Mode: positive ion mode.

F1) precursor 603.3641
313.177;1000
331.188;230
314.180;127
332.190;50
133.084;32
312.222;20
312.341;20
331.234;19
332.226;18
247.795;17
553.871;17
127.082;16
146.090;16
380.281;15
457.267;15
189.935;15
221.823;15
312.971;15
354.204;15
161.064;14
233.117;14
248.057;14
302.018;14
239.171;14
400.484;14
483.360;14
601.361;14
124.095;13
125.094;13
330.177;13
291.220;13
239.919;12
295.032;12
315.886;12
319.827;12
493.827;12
[2M+Na]+ of C18H26O3: Octinoxate, CCCCC(CC)COC(=O)C=Cc1ccc(OC)cc1. Class: Cinnamic acids and derivatives. This ion alone may not settle the call. Confidence 0.93. Retention 7.5 min.

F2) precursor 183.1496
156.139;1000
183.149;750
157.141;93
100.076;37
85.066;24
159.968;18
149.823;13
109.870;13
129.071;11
Likely formula C10H18N2O ([M+H]+, ion C10H19N2O+). Confidence 0.98. Retention 3.4 min.
Peak formulas, by exact mass: 156.139: C9H18NO+ (HCN lost) | 183.149: precursor

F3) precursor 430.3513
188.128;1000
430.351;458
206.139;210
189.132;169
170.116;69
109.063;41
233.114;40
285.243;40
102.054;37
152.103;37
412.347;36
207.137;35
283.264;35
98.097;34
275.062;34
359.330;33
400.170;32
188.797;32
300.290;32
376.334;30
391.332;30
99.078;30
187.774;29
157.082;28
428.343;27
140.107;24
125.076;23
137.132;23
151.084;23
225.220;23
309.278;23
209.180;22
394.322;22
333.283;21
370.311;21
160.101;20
Likely formula C24H47NO5 ([M+H]+, ion C24H48NO5+). Confidence 0.92. Retention 7.6 min.
Peak formulas, by exact mass: 170.116: C9H16NO2+ | 188.128: C9H18NO3+ | 206.139: C9H20NO4+ | 285.243: C17H33O3+ | 430.351: precursor

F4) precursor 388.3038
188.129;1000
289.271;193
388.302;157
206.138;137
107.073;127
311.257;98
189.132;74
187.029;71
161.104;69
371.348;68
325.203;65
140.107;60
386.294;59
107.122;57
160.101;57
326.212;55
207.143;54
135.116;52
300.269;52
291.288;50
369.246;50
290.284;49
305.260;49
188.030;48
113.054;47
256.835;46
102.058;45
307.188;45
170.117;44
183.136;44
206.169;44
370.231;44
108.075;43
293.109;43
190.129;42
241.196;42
Composition C19H43NNaO5+; not identified further. This ion alone may not settle the call. Confidence 0.94. Retention 6.5 min.
Peak formulas, by exact mass: 135.116: C10H15+ | 140.107: C8H14NO+ | 170.117: C9H16NO2+ | 188.129: C9H18NO3+ | 206.138: C9H20NO4+ | 289.271: C17H37O3+ (C2H6NNaO2 lost) | 388.302: precursor

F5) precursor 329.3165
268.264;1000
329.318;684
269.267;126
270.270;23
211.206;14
Likely formula C19H40N2O2 ([M+H]+, ion C19H41N2O2+). Confidence 0.96. Retention 5.5 min.
Possible structures for C19H40N2O2 [M+H]+ (probability): 46% N,N-dimethyl-3-(tetradecanoylamino)propan-1-amine oxide, CCCCCCCCCCCCCC(=O)NCCC[N+](C)(C)[O-] | 54% something else
Peak formulas, by exact mass: 268.264: C17H34NO+ (C2H7NO lost) | 329.318: precursor

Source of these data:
Organism: Homo sapiens
MS platform: maXis
Study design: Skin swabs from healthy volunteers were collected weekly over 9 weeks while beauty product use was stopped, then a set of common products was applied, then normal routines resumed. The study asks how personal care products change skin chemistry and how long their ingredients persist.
Run details: clinical group: healthy; time: week 5.5; method: C18 positive ESI, maXis Q-TOF; material: skin swab, Face; treatment: common beauty products applied
Data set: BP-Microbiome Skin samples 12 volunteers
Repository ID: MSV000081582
